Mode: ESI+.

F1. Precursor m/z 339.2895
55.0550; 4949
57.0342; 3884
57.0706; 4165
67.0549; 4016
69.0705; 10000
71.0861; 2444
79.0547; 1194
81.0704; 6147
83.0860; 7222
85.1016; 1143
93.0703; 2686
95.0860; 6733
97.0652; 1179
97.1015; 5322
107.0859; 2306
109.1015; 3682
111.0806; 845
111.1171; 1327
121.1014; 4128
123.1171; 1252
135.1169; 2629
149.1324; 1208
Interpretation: Lipid MG 18:1 (C21H40O4, [M+H-H2O]+), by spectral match. The chain is known only by its carbons and double bonds. Elutes at 386 s.
Assigned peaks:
- 149.1324 = C11H17+
- 111.1171 = C8H15+
- 111.0806 = C7H11O+
- 109.1015 = C8H13+
- 107.0859 = C8H11+
- 97.1015 = C7H13+
- 97.0652 = C6H9O+
- 95.0860 = C7H11+
- 93.0703 = C7H9+
- 85.1016 = C6H13+
- 83.0860 = C6H11+
- 81.0704 = C6H9+
- 79.0547 = C6H7+
- 71.0861 = C5H11+
- 69.0705 = C5H9+
- 67.0549 = C5H7+
- 57.0706 = C4H9+
- 57.0342 = C3H5O+
- 55.0550 = C4H7+

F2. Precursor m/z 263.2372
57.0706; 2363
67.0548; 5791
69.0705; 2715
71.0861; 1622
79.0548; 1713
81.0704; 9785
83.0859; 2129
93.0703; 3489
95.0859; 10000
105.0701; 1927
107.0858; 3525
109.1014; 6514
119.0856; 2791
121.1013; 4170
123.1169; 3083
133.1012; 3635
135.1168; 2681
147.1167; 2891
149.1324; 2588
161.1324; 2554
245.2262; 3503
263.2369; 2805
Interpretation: FA 18:2, C18H32O2, [M+H-H2O]+ (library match). Elutes at 387 s.
Assigned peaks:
- 263.2369 = precursor
- 161.1324 = C12H17+
- 149.1324 = C11H17+
- 119.0856 = C9H11+
- 109.1014 = C8H13+
- 107.0858 = C8H11+
- 105.0701 = C8H9+
- 95.0859 = C7H11+
- 93.0703 = C7H9+
- 83.0859 = C6H11+
- 81.0704 = C6H9+
- 79.0548 = C6H7+
- 71.0861 = C5H11+
- 69.0705 = C5H9+
- 67.0548 = C5H7+
- 57.0706 = C4H9+

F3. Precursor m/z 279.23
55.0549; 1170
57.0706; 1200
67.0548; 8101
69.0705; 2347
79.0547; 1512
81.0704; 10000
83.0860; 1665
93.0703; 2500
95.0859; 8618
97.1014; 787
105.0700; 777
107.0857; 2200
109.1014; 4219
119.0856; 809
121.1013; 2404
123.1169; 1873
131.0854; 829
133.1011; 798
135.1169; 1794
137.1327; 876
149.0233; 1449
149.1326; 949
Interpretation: C18H32O3, seen as [M+H-H2O]+: FA 18:2;O. Elutes at 388 s.
Assigned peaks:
- 149.1326 = C11H17+
- 137.1327 = C10H17+
- 119.0856 = C9H11+
- 109.1014 = C8H13+
- 107.0857 = C8H11+
- 105.0700 = C8H9+
- 97.1014 = C7H13+
- 95.0859 = C7H11+
- 93.0703 = C7H9+
- 83.0860 = C6H11+
- 81.0704 = C6H9+
- 79.0547 = C6H7+
- 69.0705 = C5H9+
- 67.0548 = C5H7+
- 57.0706 = C4H9+
- 55.0549 = C4H7+

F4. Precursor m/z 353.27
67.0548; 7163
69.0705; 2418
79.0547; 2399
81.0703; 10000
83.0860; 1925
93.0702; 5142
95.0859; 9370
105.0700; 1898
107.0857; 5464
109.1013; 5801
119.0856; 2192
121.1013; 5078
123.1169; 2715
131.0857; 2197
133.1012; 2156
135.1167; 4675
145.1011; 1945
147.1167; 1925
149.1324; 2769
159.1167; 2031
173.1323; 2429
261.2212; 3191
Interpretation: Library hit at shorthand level: MG 18:3 | C21H36O4 | [M+H]+. The chain is known only by its carbons and double bonds. Elutes at 388 s.
Assigned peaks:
- 261.2212 = C18H29O+ loss of C3H8O3
- 173.1323 = C13H17+
- 149.1324 = C11H17+
- 119.0856 = C9H11+
- 109.1013 = C8H13+
- 107.0857 = C8H11+
- 105.0700 = C8H9+
- 95.0859 = C7H11+
- 93.0702 = C7H9+
- 83.0860 = C6H11+
- 81.0703 = C6H9+
- 79.0547 = C6H7+
- 69.0705 = C5H9+
- 67.0548 = C5H7+

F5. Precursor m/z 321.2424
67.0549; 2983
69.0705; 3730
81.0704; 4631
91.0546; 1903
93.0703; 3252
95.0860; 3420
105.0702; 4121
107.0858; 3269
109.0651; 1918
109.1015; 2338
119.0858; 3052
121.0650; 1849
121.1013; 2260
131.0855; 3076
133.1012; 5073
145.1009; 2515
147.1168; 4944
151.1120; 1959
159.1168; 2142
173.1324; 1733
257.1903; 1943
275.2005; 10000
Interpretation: Formula C20H32O3 ([M+H]+), rings plus double bonds: 5. No structure assigned. Elutes at 392 s.
Assigned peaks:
- 275.2005 = C18H27O2+ loss of C2H6O
- 257.1903 = C18H25O+ loss of C2H8O2
- 173.1324 = C13H17+
- 151.1120 = C10H15O+
- 121.0650 = C8H9O+
- 119.0858 = C9H11+
- 109.1015 = C8H13+
- 109.0651 = C7H9O+
- 107.0858 = C8H11+
- 105.0702 = C8H9+
- 95.0860 = C7H11+
- 93.0703 = C7H9+
- 91.0546 = C7H7+
- 81.0704 = C6H9+
- 69.0705 = C5H9+
- 67.0549 = C5H7+

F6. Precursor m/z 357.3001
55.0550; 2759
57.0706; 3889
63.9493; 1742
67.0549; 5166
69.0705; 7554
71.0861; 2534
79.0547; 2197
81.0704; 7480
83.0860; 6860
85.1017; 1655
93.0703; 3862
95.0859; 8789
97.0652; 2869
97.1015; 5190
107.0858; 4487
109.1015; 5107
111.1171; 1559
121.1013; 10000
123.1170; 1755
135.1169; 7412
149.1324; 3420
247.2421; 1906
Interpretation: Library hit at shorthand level: MG 18:1 | C21H40O4 | [M+H]+. The chain is known only by its carbons and double bonds. Elutes at 393 s.
Assigned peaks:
- 247.2421 = C18H31+
- 149.1324 = C11H17+
- 111.1171 = C8H15+
- 109.1015 = C8H13+
- 107.0858 = C8H11+
- 97.1015 = C7H13+
- 97.0652 = C6H9O+
- 95.0859 = C7H11+
- 93.0703 = C7H9+
- 85.1017 = C6H13+
- 83.0860 = C6H11+
- 81.0704 = C6H9+
- 79.0547 = C6H7+
- 71.0861 = C5H11+
- 69.0705 = C5H9+
- 67.0549 = C5H7+
- 57.0706 = C4H9+
- 55.0550 = C4H7+

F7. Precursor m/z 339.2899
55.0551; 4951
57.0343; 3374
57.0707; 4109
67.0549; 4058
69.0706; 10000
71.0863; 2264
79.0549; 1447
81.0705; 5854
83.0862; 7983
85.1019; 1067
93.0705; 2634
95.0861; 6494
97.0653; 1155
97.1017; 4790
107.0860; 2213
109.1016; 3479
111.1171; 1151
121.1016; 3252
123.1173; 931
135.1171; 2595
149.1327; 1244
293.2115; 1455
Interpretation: MG 18:1, C21H40O4, [M+H-H2O]+ (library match). Elutes at 393 s.
Assigned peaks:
- 149.1327 = C11H17+
- 111.1171 = C8H15+
- 109.1016 = C8H13+
- 107.0860 = C8H11+
- 97.1017 = C7H13+
- 97.0653 = C6H9O+
- 95.0861 = C7H11+
- 93.0705 = C7H9+
- 85.1019 = C6H13+
- 83.0862 = C6H11+
- 81.0705 = C6H9+
- 79.0549 = C6H7+
- 71.0863 = C5H11+
- 69.0706 = C5H9+
- 67.0549 = C5H7+
- 57.0707 = C4H9+
- 57.0343 = C3H5O+
- 55.0551 = C4H7+

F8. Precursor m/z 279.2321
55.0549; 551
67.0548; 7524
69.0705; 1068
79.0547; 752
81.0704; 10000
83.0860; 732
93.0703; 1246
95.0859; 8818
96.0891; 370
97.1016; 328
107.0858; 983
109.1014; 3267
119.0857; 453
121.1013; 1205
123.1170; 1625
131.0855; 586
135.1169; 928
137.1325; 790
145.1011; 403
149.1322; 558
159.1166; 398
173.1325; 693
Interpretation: Lipid FA 18:3 (C18H30O2, [M+H]+), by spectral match. Double-bond position and branching are not determined. Elutes at 394 s.
Assigned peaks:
- 149.1322 = C11H17+
- 137.1325 = C10H17+
- 119.0857 = C9H11+
- 109.1014 = C8H13+
- 107.0858 = C8H11+
- 97.1016 = C7H13+
- 95.0859 = C7H11+
- 93.0703 = C7H9+
- 83.0860 = C6H11+
- 81.0704 = C6H9+
- 79.0547 = C6H7+
- 69.0705 = C5H9+
- 67.0548 = C5H7+
- 55.0549 = C4H7+

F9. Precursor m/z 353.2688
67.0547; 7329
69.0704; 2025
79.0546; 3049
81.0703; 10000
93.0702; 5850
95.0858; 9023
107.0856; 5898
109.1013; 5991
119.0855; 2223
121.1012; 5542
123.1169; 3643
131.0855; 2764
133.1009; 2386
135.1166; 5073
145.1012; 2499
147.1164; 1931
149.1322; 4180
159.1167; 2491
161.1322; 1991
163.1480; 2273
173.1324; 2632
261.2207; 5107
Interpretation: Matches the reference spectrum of MG 18:3: C21H36O4, ion [M+H]+. Double-bond position and branching are not determined. Elutes at 395 s.
Assigned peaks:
- 261.2207 = C18H29O+ loss of C3H8O3
- 173.1324 = C13H17+
- 163.1480 = C12H19+
- 161.1322 = C12H17+
- 149.1322 = C11H17+
- 119.0855 = C9H11+
- 109.1013 = C8H13+
- 107.0856 = C8H11+
- 95.0858 = C7H11+
- 93.0702 = C7H9+
- 81.0703 = C6H9+
- 79.0546 = C6H7+
- 69.0704 = C5H9+
- 67.0547 = C5H7+

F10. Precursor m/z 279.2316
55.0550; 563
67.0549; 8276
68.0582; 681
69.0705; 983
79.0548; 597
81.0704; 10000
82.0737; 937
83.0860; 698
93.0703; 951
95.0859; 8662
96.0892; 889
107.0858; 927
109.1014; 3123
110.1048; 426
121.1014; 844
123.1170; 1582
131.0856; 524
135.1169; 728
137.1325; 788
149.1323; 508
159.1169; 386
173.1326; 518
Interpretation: FA 18:2;O, C18H32O3, [M+H-H2O]+ (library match). Elutes at 395 s.
Assigned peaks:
- 149.1323 = C11H17+
- 137.1325 = C10H17+
- 109.1014 = C8H13+
- 107.0858 = C8H11+
- 95.0859 = C7H11+
- 93.0703 = C7H9+
- 83.0860 = C6H11+
- 81.0704 = C6H9+
- 79.0548 = C6H7+
- 69.0705 = C5H9+
- 67.0549 = C5H7+
- 55.0550 = C4H7+

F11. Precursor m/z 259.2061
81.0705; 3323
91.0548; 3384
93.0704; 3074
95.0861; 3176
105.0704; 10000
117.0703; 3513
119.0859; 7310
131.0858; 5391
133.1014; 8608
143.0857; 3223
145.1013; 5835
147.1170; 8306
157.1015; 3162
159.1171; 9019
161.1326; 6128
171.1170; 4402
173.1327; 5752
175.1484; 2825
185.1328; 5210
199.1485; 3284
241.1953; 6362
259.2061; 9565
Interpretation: FA 18:4, C18H28O2, [M+H-H2O]+ (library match). The chain is known only by its carbons and double bonds. Elutes at 397 s.
Assigned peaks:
- 259.2061 = precursor
- 241.1953 = C18H25+ loss of H2O
- 199.1485 = C15H19+ loss of C3H8O
- 185.1328 = C14H17+ loss of C4H10O
- 175.1484 = C13H19+ loss of C5H8O
- 173.1327 = C13H17+ loss of C5H10O
- 171.1170 = C13H15+ loss of C5H12O
- 161.1326 = C12H17+ loss of C6H10O
- 157.1015 = C12H13+
- 143.0857 = C11H11+
- 119.0859 = C9H11+
- 117.0703 = C9H9+
- 105.0704 = C8H9+
- 95.0861 = C7H11+
- 93.0704 = C7H9+
- 91.0548 = C7H7+
- 81.0705 = C6H9+

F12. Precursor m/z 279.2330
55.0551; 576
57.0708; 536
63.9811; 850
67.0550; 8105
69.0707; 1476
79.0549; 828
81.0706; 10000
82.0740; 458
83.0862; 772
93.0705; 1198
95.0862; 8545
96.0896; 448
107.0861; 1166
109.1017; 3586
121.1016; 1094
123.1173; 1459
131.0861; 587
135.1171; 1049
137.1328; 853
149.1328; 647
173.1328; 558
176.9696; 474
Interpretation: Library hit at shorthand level: FA 18:2;O | C18H32O3 | [M+H-H2O]+. The places of the oxygens and of any double bond are not determined. Elutes at 398 s.
Assigned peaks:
- 149.1328 = C11H17+
- 137.1328 = C10H17+
- 109.1017 = C8H13+
- 107.0861 = C8H11+
- 95.0862 = C7H11+
- 93.0705 = C7H9+
- 83.0862 = C6H11+
- 81.0706 = C6H9+
- 79.0549 = C6H7+
- 69.0707 = C5H9+
- 67.0550 = C5H7+
- 57.0708 = C4H9+
- 55.0551 = C4H7+

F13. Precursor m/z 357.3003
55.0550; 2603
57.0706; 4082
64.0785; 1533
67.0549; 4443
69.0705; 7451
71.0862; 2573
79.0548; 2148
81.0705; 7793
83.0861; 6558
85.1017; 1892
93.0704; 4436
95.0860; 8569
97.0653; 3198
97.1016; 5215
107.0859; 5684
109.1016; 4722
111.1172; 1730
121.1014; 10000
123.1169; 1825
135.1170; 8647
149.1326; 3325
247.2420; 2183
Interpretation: Lipid MG 18:1 (C21H40O4, [M+H]+), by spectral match. Elutes at 399 s.
Assigned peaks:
- 247.2420 = C18H31+
- 149.1326 = C11H17+
- 111.1172 = C8H15+
- 109.1016 = C8H13+
- 107.0859 = C8H11+
- 97.1016 = C7H13+
- 97.0653 = C6H9O+
- 95.0860 = C7H11+
- 93.0704 = C7H9+
- 85.1017 = C6H13+
- 83.0861 = C6H11+
- 81.0705 = C6H9+
- 79.0548 = C6H7+
- 71.0862 = C5H11+
- 69.0705 = C5H9+
- 67.0549 = C5H7+
- 57.0706 = C4H9+
- 55.0550 = C4H7+

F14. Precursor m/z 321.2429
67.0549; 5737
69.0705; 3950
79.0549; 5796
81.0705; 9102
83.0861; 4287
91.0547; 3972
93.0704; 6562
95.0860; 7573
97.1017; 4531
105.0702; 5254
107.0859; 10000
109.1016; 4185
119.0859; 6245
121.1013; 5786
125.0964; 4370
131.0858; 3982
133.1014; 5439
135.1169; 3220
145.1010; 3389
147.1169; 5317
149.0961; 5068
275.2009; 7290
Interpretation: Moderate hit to 5-(1,2,4a,5-tetramethyl-7-oxo-3,4,8,8a-tetrahydro-2H-naphthalen-1-yl)-3-methylpentanoic acid, C(CC1(C)C(C)CCC2(C)C(C)=CC(=O)CC21)C(C)CC(=O)O; C20H32O3 as [M+H]+. The formula is firmer than the structure. Ambiguous: 6-Oxocativic acid (CC1=CC(=O)C2C(C)(C)CCCC2(C)C1CCC(C)CC(=O)O) fits too. Elutes at 399 s.
Assigned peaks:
- 149.0961 = C10H13O+
- 119.0859 = C9H11+
- 109.1016 = C8H13+
- 107.0859 = C8H11+
- 105.0702 = C8H9+
- 97.1017 = C7H13+
- 95.0860 = C7H11+
- 93.0704 = C7H9+
- 91.0547 = C7H7+
- 83.0861 = C6H11+
- 81.0705 = C6H9+
- 79.0549 = C6H7+
- 69.0705 = C5H9+
- 67.0549 = C5H7+

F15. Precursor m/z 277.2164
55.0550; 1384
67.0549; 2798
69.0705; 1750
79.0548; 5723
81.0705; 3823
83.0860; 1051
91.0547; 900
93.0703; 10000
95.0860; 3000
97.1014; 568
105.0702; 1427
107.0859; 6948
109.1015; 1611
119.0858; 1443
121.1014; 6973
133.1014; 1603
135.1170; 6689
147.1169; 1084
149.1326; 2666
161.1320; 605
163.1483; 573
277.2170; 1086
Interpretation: [M+H-H2O]+ of FA 18:3;O, C18H30O3; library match, given at the level the spectrum supports. Elutes at 401 s.
Assigned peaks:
- 277.2170 = precursor
- 163.1483 = C12H19+
- 161.1320 = C12H17+
- 149.1326 = C11H17+
- 119.0858 = C9H11+
- 109.1015 = C8H13+
- 107.0859 = C8H11+
- 105.0702 = C8H9+
- 97.1014 = C7H13+
- 95.0860 = C7H11+
- 93.0703 = C7H9+
- 91.0547 = C7H7+
- 83.0860 = C6H11+
- 81.0705 = C6H9+
- 79.0548 = C6H7+
- 69.0705 = C5H9+
- 67.0549 = C5H7+
- 55.0550 = C4H7+

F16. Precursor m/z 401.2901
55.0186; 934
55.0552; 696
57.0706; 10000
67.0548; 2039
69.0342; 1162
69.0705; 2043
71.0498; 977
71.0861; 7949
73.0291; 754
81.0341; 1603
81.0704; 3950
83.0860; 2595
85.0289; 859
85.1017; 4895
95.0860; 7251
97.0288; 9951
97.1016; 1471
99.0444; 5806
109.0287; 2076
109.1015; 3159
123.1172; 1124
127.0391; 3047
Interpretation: No confident match or formula. Elutes at 401 s.

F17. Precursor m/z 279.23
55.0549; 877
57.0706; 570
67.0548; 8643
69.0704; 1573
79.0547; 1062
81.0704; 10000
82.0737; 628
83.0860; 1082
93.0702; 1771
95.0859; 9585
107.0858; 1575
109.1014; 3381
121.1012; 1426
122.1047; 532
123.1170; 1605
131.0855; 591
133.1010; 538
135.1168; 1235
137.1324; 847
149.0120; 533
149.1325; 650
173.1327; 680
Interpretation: C18H32O3, seen as [M+H-H2O]+: FA 18:2;O. Elutes at 402 s.
Assigned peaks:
- 149.1325 = C11H17+
- 137.1324 = C10H17+
- 109.1014 = C8H13+
- 107.0858 = C8H11+
- 95.0859 = C7H11+
- 93.0702 = C7H9+
- 83.0860 = C6H11+
- 81.0704 = C6H9+
- 79.0547 = C6H7+
- 69.0704 = C5H9+
- 67.0548 = C5H7+
- 57.0706 = C4H9+
- 55.0549 = C4H7+

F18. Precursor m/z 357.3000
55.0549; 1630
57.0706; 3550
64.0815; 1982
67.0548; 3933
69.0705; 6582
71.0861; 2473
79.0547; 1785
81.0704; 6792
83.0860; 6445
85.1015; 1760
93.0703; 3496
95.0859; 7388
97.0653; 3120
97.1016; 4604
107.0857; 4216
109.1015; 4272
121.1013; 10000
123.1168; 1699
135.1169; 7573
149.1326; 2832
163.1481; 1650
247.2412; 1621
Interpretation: [M+H]+ of MG 18:1, C21H40O4; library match, given at the level the spectrum supports. Double-bond position and branching are not determined. Elutes at 402 s.
Assigned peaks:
- 247.2412 = C18H31+
- 163.1481 = C12H19+
- 149.1326 = C11H17+
- 109.1015 = C8H13+
- 107.0857 = C8H11+
- 97.1016 = C7H13+
- 97.0653 = C6H9O+
- 95.0859 = C7H11+
- 93.0703 = C7H9+
- 85.1015 = C6H13+
- 83.0860 = C6H11+
- 81.0704 = C6H9+
- 79.0547 = C6H7+
- 71.0861 = C5H11+
- 69.0705 = C5H9+
- 67.0548 = C5H7+
- 57.0706 = C4H9+
- 55.0549 = C4H7+

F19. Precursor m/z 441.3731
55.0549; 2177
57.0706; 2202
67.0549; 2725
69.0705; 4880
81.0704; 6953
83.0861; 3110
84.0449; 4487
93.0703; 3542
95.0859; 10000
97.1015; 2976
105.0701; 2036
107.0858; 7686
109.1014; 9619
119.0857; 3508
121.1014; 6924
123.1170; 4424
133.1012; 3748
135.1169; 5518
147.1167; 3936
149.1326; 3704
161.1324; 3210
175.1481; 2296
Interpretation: Level 2: Protopanaxatriol | C30H52O4 | [M+H-2H2O]+ | CC(C)=CCCC(C)(O)C1CCC2(C)C1C(O)CC1C3(C)CCC(O)C(C)(C)C3C(O)CC12C. Elutes at 402 s.
Assigned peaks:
- 175.1481 = C13H19+
- 161.1324 = C12H17+
- 149.1326 = C11H17+
- 119.0857 = C9H11+
- 109.1014 = C8H13+
- 107.0858 = C8H11+
- 105.0701 = C8H9+
- 95.0859 = C7H11+
- 93.0703 = C7H9+
- 83.0861 = C6H11+
- 81.0704 = C6H9+
- 69.0705 = C5H9+
- 67.0549 = C5H7+
- 57.0706 = C4H9+
- 55.0549 = C4H7+

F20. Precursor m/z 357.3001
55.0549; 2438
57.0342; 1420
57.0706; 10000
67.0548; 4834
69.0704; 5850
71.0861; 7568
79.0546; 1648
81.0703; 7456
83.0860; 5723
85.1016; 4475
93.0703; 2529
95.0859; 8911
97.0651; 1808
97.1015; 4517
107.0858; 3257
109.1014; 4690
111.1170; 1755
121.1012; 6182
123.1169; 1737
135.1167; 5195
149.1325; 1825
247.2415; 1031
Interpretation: Lipid MG 18:1 (C21H40O4, [M+H]+), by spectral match. The chain is known only by its carbons and double bonds. Elutes at 403 s.
Assigned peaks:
- 247.2415 = C18H31+
- 149.1325 = C11H17+
- 111.1170 = C8H15+
- 109.1014 = C8H13+
- 107.0858 = C8H11+
- 97.1015 = C7H13+
- 97.0651 = C6H9O+
- 95.0859 = C7H11+
- 93.0703 = C7H9+
- 85.1016 = C6H13+
- 83.0860 = C6H11+
- 81.0703 = C6H9+
- 79.0546 = C6H7+
- 71.0861 = C5H11+
- 69.0704 = C5H9+
- 67.0548 = C5H7+
- 57.0706 = C4H9+
- 57.0342 = C3H5O+
- 55.0549 = C4H7+

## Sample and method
Source: Euphorbiaceae
MS platform: Q-Exactive Plus
Preparation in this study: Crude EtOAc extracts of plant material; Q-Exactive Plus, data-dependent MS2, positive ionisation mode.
Material: plant crude extract
Setting: New Caledonia
Method: Q-Exactive Plus, ddMS2, positive mode
Extract: ethyl acetate
Study: New Caledonian Euphorbiaceae part1
Tags: euphorbiaceae, new-caledonia
Repository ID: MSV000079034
